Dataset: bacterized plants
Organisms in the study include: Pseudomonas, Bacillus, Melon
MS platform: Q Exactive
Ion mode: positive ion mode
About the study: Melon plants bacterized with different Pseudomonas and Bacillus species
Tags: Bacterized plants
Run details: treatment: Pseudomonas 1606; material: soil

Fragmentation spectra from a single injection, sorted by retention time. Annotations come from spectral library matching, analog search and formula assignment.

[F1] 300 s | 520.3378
184.0735	100	C5H15NO4P+
104.1071	27	C5H14NO+
86.0965	16	C5H12N+
125.0001	5	C2H6O4P+
Identity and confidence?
Lipid: LPC 18:2 (C26H50NO7P, [M+H]+). The chain is known only by its carbons and double bonds.

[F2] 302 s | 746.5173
227.1759	100
86.0966	100	C5H12N+
199.1807	76
184.0736	69	C5H15NO4P+
263.1395	65
136.0758	53	C8H10NO+
602.3947	52	C35H57NO5P+
277.1543	52
376.2243	50	C18H35NO5P+
235.1444	46
715.4776	42
489.3063	39
213.1600	33
303.2061	29
340.2604	27	C16H39NO4P+
249.1597	25
557.3721	20
267.2427	17
390.2403	11	C19H37NO5P+
345.2166	11
574.3947	10
331.2023	9	C17H32O4P+
326.2432	9
281.2231	8	C14H34O3P+
295.2385	8	C15H36O3P+
461.3139	8
503.3191	8
253.2278	8
What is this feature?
Level 4: C43H73NO7P+.

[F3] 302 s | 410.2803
302.2114	100	C19H28NO2+
230.1905	92	C16H24N+
378.2545	57	C24H32N3O+
410.2811	47	C25H36N3O2+ (precursor)
228.1385	21	C15H18NO+
270.1853	19	C18H24NO+
361.2267	16	C24H29N2O+
260.1649	8	C16H22NO2+
232.2059	4	C16H26N+
336.2070	4	C21H26N3O+
95.0857	3
Which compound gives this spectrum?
Formula C25H35N3O2, ion [M+H]+. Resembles Marineosin a (COC1CC(c2ccc[nH]2)=NC12OC(C)CC1CCCCCCCc3ccc([nH]3)C12) but not peak for peak; possibly an isomer. (Organoheterocyclic compounds > Oxanes)

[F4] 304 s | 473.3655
251.1642	100	C15H23O3+
149.1326	77	C11H17+
455.3541	76	C30H47O3+
205.1954	35	C15H25+
473.3675	28	C30H49O4+ (precursor)
195.1014	25	C11H15O3+
167.1067	24	C10H15O2+
109.1013	21	C8H13+
121.1012	21
123.1171	21	C9H15+
107.0856	19	C8H11+
275.1638	19
95.0856	17	C7H11+
135.1170	16	C10H15+
81.0701	11	C6H9+
177.0910	9	C11H13O2+
93.0700	9	C7H9+
249.1496	8	C15H21O3+
153.0912	8	C9H13O2+
147.1166	7	C11H15+
236.1503	4
163.1483	4	C12H19+
119.0851	3	C9H11+
Identity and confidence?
Level 3: related to the [M+H-H2O]+ ion of Asiatic Acid, CC1CCC2(C(=O)O)CCC3(C)C(=CCC4C5(C)CC(O)C(O)C(C)(CO)C5CCC43C)C2C1C, with +H2 (+2.0157 Da). 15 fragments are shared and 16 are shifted. Ion formula C30H49O4+. The formula is firmer than the structure.

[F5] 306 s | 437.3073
135.0805	100	C9H11O+
175.1122	16	C12H15O+
201.1641	16	C15H21+
159.1171	14	C12H15+
149.0962	14	C10H13O+
95.0856	14	C7H11+
261.1866	13	C17H25O2+
121.1012	12
107.0857	12	C8H11+
437.3105	11	C29H41O3+ (precursor)
147.1167	11	C11H15+
119.0857	11	C9H11+
145.1016	10	C11H13+
243.1738	10	C17H23O+
133.1013	10	C10H13+
105.0698	10	C8H9+
203.1794	10	C15H23+
109.1015	10	C8H13+
419.2998	9
187.1480	9	C14H19+
173.1322	9	C13H17+
221.1538	8	C14H21O2+
93.0700	7	C7H9+
161.1327	7	C12H17+
189.1638	7	C14H21+
161.0965	7	C11H13O+
215.1800	7	C16H23+
81.0701	7	C6H9+
Annotation?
The ion is C29H41O3+.

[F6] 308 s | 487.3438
251.1642	100	C15H23O3+
469.3318	76	C30H45O4+
201.1638	49	C15H21+
145.1014	41	C11H13+
219.1748	38	C15H23O+
159.1171	36	C12H15+
487.3407	30	C30H47O5+ (precursor)
195.1019	27	C11H15O3+
167.1071	24	C10H15O2+
121.1013	23
451.3218	21
135.1169	21	C10H15+
249.1486	20	C15H21O3+
335.2221	19
95.0857	18	C7H11+
333.2060	16
107.0858	14	C8H11+
109.1015	13	C8H13+
177.0916	13	C11H13O2+
175.1474	12
275.1659	12
123.1166	11	C9H15+
93.0702	11	C7H9+
119.0859	11	C9H11+
81.0701	10	C6H9+
149.0963	10	C10H13O+
157.1020	10
133.1012	10	C10H13+
What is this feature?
Level 3: related to the [M+H-H2O]+ ion of Asiatic Acid, CC1CCC2(C(=O)O)CCC3(C)C(=CCC4C5(C)CC(O)C(O)C(C)(CO)C5CCC43C)C2C1C, with +O (+15.9949 Da). (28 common, 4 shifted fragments) That gives C30H47O5+. The scaffold is a hypothesis.

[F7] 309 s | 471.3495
201.1638	100	C15H21+
205.1589	93	C14H21O+
251.1642	81	C15H23O3+
203.1797	64	C15H23+
189.1639	56	C14H21+
453.3391	43	C30H45O3+
187.1482	43	C14H19+
121.1012	42
95.0856	38	C7H11+
109.1012	38	C8H13+
133.1013	35	C10H13+
119.0855	32	C9H11+
177.1639	32	C13H21+
107.0856	32	C8H11+
175.1482	32	C13H19+
147.1169	31	C11H15+
407.3323	30	C29H43O+
471.3556	29
159.1169	27	C12H15+
195.1016	26	C11H15O3+
145.1012	26	C11H13+
161.1327	26	C12H17+
167.1069	25	C10H15O2+
135.1169	25	C10H15+
123.1168	25	C9H15+
105.0700	21	C8H9+
163.1118	21	C11H15O+
149.1326	20	C11H17+
Identity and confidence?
The ion is C30H47O4+.

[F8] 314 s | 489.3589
251.1645	100	C15H23O3+
203.1798	56	C15H23+
471.3481	39	C30H47O4+
195.1019	37	C11H15O3+
453.3376	35	C30H45O3+
249.1489	32	C15H21O3+
121.1014	31
167.1069	30	C10H15O2+
147.1171	30	C11H15+
95.0857	24	C7H11+
109.1013	22	C8H13+
107.0856	21	C8H11+
123.1170	19	C9H15+
119.0856	19	C9H11+
133.1012	18	C10H13+
177.0912	17	C11H13O2+
81.0701	17	C6H9+
135.1169	16	C10H15+
105.0700	16	C8H9+
149.1330	16	C11H17+
161.1330	15	C12H17+
489.3565	13	C30H49O5+ (precursor)
221.1908	12	C15H25O+
93.0700	12	C7H9+
153.0912	10	C9H13O2+
175.1486	9	C13H19+
159.1172	8	C12H15+
189.1639	8	C14H21+
Identity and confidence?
The ion is C30H49O5+.

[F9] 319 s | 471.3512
251.1644	100	C15H23O3+
203.1797	44	C15H23+
471.3521	43	C30H47O4+ (precursor)
195.1020	31	C11H15O3+
167.1069	30	C10H15O2+
95.0857	28	C7H11+
147.1170	26	C11H15+
453.3409	26
121.1014	26
119.0857	25	C9H11+
107.0857	21	C8H11+
109.1013	20	C8H13+
123.1169	20	C9H15+
81.0702	15	C6H9+
275.1651	14	C17H23O3+
105.0700	14	C8H9+
133.1013	14	C10H13+
135.1168	14	C10H15+
161.1327	13	C12H17+
163.1484	13	C12H19+
177.0915	12	C11H13O2+
249.1484	10	C15H21O3+
149.1329	10	C11H17+
149.0965	10	C10H13O+
221.1904	9	C15H25O+
93.0700	9	C7H9+
153.0916	9	C9H13O2+
189.1639	8	C14H21+
Best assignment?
The ion is C30H47O4+.

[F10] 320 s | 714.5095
573.4888	100	C37H65O4+
95.0856	21	C7H11+
81.0702	13	C6H9+
93.0700	10	C7H9+
121.1012	10
109.1014	10	C8H13+
107.0858	7	C8H11+
79.0544	7	C6H7+
83.0857	6	C6H11+
85.1014	6	C6H13+
135.1170	5	C10H15+
91.0544	4	C7H7+
123.1170	4	C9H15+
105.0701	4	C8H9+
119.0857	4	C9H11+
304.2633	4
313.2747	3
Identity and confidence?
phosphatidylethanolamine; PE 34:3; C39H72NO8P; [M+H]+. Sum composition; the individual chains are not resolved.

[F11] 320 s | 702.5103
573.4887	100	C37H65O4+
95.0857	23	C7H11+
81.0701	17	C6H9+
93.0701	12	C7H9+
121.1013	12
109.1013	12	C8H13+
79.0546	9	C6H7+
107.0858	8	C8H11+
135.1171	8	C10H15+
83.0857	8	C6H11+
85.1013	7	C6H13+
169.0264	7	C4H10O5P+
123.1169	6	C9H15+
561.4874	5	C36H65O4+
105.0700	5	C8H9+
119.0859	5	C9H11+
184.0734	4	C5H15NO4P+
Which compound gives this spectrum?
The ion is C38H73NO8P+. Class: Glycerophospholipids.

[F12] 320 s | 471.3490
251.1644	100	C15H23O3+
471.3485	61	C30H47O4+ (precursor)
203.1797	45	C15H23+
195.1018	36	C11H15O3+
167.1069	31	C10H15O2+
453.3382	26	C30H45O3+
147.1170	25	C11H15+
121.1013	25
95.0857	23	C7H11+
123.1169	20	C9H15+
109.1013	19	C8H13+
275.1645	19	C17H23O3+
107.0856	18	C8H11+
119.0857	15	C9H11+
161.1328	13	C12H17+
93.0700	12	C7H9+
81.0701	12	C6H9+
105.0700	11	C8H9+
177.0914	11	C11H13O2+
135.1168	10	C10H15+
149.1328	10	C11H17+
133.1013	10	C10H13+
221.1904	10	C15H25O+
163.1485	10	C12H19+
249.1487	9	C15H21O3+
149.0964	8	C10H13O+
175.1483	7	C13H19+
153.0911	6	C9H13O2+
What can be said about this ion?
The ion is C30H47O4+.

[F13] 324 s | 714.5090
573.4888	100	C37H65O4+
95.0857	19	C7H11+
81.0702	14	C6H9+
93.0701	12	C7H9+
109.1013	11	C8H13+
121.1013	8
107.0856	7	C8H11+
83.0858	7	C6H11+
85.1014	6	C6H13+
79.0545	6	C6H7+
135.1168	4	C10H15+
105.0700	4	C8H9+
91.0544	4	C7H7+
119.0856	4
304.2636	4
97.1013	4
133.1012	4
239.2372	3
Identity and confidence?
Fragments are those of a phosphatidylethanolamine. Mass fits PE 34:3, C39H72NO8P, as [M+H]+. Sum composition; the individual chains are not resolved.

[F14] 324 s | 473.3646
251.1644	100	C15H23O3+
149.1328	84	C11H17+
455.3529	72	C30H47O3+
205.1955	31	C15H25+
123.1169	30	C9H15+
195.1018	27	C11H15O3+
109.1014	25	C8H13+
167.1069	24	C10H15O2+
121.1013	23
275.1644	21
107.0857	18	C8H11+
473.3656	16	C30H49O4+ (precursor)
135.1169	10	C10H15+
95.0857	10	C7H11+
93.0701	9	C7H9+
177.0913	8	C11H13O2+
81.0701	8	C6H9+
249.1489	7	C15H21O3+
163.1484	6	C12H19+
153.0911	5	C9H13O2+
149.0966	4	C10H13O+
263.1646	4	C16H23O3+
319.2274	4
317.2117	3
191.1798	3	C14H23+
347.2586	3
247.1693	3
Identity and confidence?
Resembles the [M+H-H2O]+ spectrum of Asiatic Acid (CC1CCC2(C(=O)O)CCC3(C)C(=CCC4C5(C)CC(O)C(O)C(C)(CO)C5CCC43C)C2C1C, m/z 471.3469); the precursor differs by +H2. (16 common, 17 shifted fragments) That gives C30H49O4+. Likely change: two more hydrogens (a reduced form). The formula is firmer than the structure.

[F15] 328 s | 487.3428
251.1643	100	C15H23O3+
161.1327	40	C12H17+
201.1640	38	C15H21+
195.1017	38	C11H15O3+
121.1013	38
167.1069	34	C10H15O2+
219.1748	32	C15H23O+
145.1013	30	C11H13+
107.0857	28	C8H11+
119.0856	27	C9H11+
191.1432	27
159.1172	26	C12H15+
469.3318	25	C30H45O4+
93.0701	24	C7H9+
249.1486	23	C15H21O3+
109.1014	23	C8H13+
133.1013	23	C10H13+
95.0857	23	C7H11+
105.0701	20	C8H9+
487.3396	19	C30H47O5+ (precursor)
135.1170	19	C10H15+
81.0701	18	C6H9+
149.1328	16	C11H17+
177.0913	15	C11H13O2+
175.1487	14
147.1169	14	C11H15+
451.3209	14
173.1330	12
Which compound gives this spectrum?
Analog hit: Asiatic Acid | CC1CCC2(C(=O)O)CCC3(C)C(=CCC4C5(C)CC(O)C(O)C(C)(CO)C5CCC43C)C2C1C | [M+H-H2O]+ | delta +15.9949 | +O. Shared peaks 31, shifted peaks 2. That gives C30H47O5+. Most simply an extra oxygen (hydroxylated or oxidized form), position undetermined. The link is tentative.

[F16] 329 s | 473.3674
251.1645	100	C15H23O3+
455.3541	81	C27H51O3S+
149.1328	54	C11H17+
253.1802	53	C15H25O3+
195.1019	30	C11H15O3+
123.1169	29	C9H15+
205.1954	29	C15H25+
109.1013	28	C8H13+
121.1013	25
473.3657	25	C27H53O4S+ (precursor)
167.1069	24	C10H15O2+
95.0857	21	C7H11+
275.1646	20
107.0857	19	C8H11+
203.1798	16	C15H23+
135.1169	15	C10H15+
93.0701	13	C7H9+
147.1169	11	C11H15+
81.0701	11	C6H9+
119.0857	10	C9H11+
179.1071	10	C11H15O2+
137.0599	9	C8H9O2+
235.1702	8	C15H23O2+
177.0909	8	C11H13O2+
181.1223	7	C11H17O2+
105.0702	7	C8H9+
149.0963	7	C10H13O+
163.1485	7	C12H19+
What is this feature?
Ion C27H53O4S+; neutral C27H52O4S, RDBE 2; structure open.

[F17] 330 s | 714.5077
573.4886	100	C37H65O4+
95.0857	22	C7H11+
81.0702	16	C6H9+
93.0702	13	C7H9+
109.1014	12	C8H13+
121.1014	10
79.0546	10	C6H7+
83.0858	8	C6H11+
107.0858	8	C8H11+
135.1169	8	C10H15+
85.1015	7	C6H13+
119.0854	5	C9H11+
123.1168	4	C9H15+
304.2647	4
91.0540	4
159.1171	4
105.0700	3
97.1014	3
145.1013	3
Best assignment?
[M+H]+ of PE 34:3, C39H72NO8P (rule-based lipid annotation). Sum composition; the individual chains are not resolved.

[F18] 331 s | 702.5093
573.4883	100	C37H65O4+
95.0856	24	C7H11+
81.0702	18	C6H9+
109.1015	14	C8H13+
93.0698	13	C7H9+
121.1011	11
107.0857	9	C8H11+
169.0258	8	C4H10O5P+
79.0547	7	C6H7+
135.1170	7	C10H15+
85.1014	6	C6H13+
83.0859	5	C6H11+
123.1171	5	C9H15+
561.4864	5	C36H65O4+
313.2749	5	C19H37O3+
133.1015	5	C10H13+
97.1014	4	C7H13+
105.0701	4	C8H9+
Best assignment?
The ion is C38H73NO8P+. Class: Glycerophospholipids.

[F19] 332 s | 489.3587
453.3378	100	C30H45O3+
251.1644	93	C15H23O3+
203.1799	61	C15H23+
109.1012	37	C8H13+
121.1014	36
471.3477	34	C30H47O4+
95.0857	30	C7H11+
147.1172	28	C11H15+
195.1020	28	C11H15O3+
249.1479	28	C15H21O3+
167.1068	27	C10H15O2+
275.1637	27	C17H23O3+
107.0857	26	C8H11+
81.0701	25	C6H9+
489.3582	24	C30H49O5+ (precursor)
123.1171	20	C9H15+
135.1169	20	C10H15+
133.1016	19	C10H13+
93.0700	18	C7H9+
161.1329	18	C12H17+
119.0860	18	C9H11+
221.1897	17	C15H25O+
105.0699	17	C8H9+
377.1792	12
177.0914	12	C11H13O2+
149.1330	11	C11H17+
173.1327	11	C13H17+
145.1010	10	C11H13+
Identity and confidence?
The ion is C30H49O5+.

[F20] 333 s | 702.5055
573.4886	100	C37H65O4+
95.0857	21	C7H11+
109.1013	15	C8H13+
81.0701	15	C6H9+
93.0700	12	C7H9+
121.1014	10
169.0259	9	C4H10O5P+
107.0856	8	C8H11+
79.0547	7	C6H7+
135.1168	7	C10H15+
561.4886	6	C36H65O4+
83.0857	6	C6H11+
123.1168	5	C9H15+
85.1014	5	C6H13+
97.1013	5	C7H13+
133.1012	4	C10H13+
239.2368	4	C16H31O+
91.0544	4	C7H7+
261.2227	4
119.0855	4
313.2735	4
Which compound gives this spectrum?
The ion is C38H73NO8P+. Class: Glycerophospholipids.

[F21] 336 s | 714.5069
573.4888	100	C37H65O4+
95.0857	20	C7H11+
81.0702	17	C6H9+
93.0701	13	C7H9+
109.1014	10	C8H13+
121.1012	8
79.0546	8	C6H7+
107.0858	7	C8H11+
85.1016	6	C6H13+
83.0857	5	C6H11+
119.0859	5	C9H11+
91.0544	5	C7H7+
123.1169	5	C9H15+
304.2633	4	C20H34NO+
133.1015	4
239.2372	4
135.1170	3
131.0857	3
What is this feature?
phosphatidylethanolamine; PE 34:3; C39H72NO8P; [M+H]+.

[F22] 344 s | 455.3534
437.3432	100	C30H45O2+
455.3542	98	C30H47O3+ (precursor)
251.1644	79	C15H23O3+
123.1169	45	C9H15+
121.1015	45
275.1647	44	C17H23O3+
81.0700	40	C6H9+
95.0857	38	C7H11+
149.1328	38	C11H17+
109.1013	36	C8H13+
167.1074	28	C10H15O2+
135.1169	28	C10H15+
107.0856	22	C8H11+
195.1020	21	C11H15O3+
163.1482	19	C12H19+
410.3140	18
235.1700	16	C15H23O2+
147.1167	15	C11H15+
263.1639	14	C16H23O3+
205.1955	14	C15H25+
149.0962	9	C10H13O+
83.0858	9	C6H11+
137.1325	7	C10H17+
201.1637	7	C15H21+
145.1017	7	C11H13+
177.0912	7	C11H13O2+
151.1482	7	C11H19+
249.1480	7	C15H21O3+
Which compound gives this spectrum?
The ion is C30H47O3+.
